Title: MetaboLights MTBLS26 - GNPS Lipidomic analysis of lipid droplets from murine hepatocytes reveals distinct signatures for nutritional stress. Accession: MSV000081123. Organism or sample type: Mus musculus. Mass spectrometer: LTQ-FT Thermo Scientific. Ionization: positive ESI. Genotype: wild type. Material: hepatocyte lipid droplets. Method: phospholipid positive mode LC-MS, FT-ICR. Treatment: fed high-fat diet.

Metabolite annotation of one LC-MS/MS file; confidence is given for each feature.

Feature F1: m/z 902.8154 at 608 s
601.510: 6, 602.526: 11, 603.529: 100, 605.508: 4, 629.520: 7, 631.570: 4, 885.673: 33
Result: Likely formula C57H104O6 ([M+NH4]+, ion C57H108NO6+). Likely class: Glycerolipids. Estimated probability 1.00.
Assigned peaks: 603.529 C39H71O4+ | 631.570 C41H75O4+

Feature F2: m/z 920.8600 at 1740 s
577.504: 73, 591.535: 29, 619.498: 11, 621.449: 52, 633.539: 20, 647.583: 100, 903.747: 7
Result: Composition C58H114NO6+; not identified further. Estimated probability 1.00.
Assigned peaks: 591.535 C38H71O4+

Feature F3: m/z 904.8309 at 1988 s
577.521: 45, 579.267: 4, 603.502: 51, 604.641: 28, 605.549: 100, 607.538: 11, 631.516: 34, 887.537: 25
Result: Composition C57H110NO6+; not identified further. Likely class: Glycerolipids. Estimated probability 1.00.
Assigned peaks: 577.521 C37H69O4+ | 604.641 C41H82NO+ | 605.549 C39H73O4+
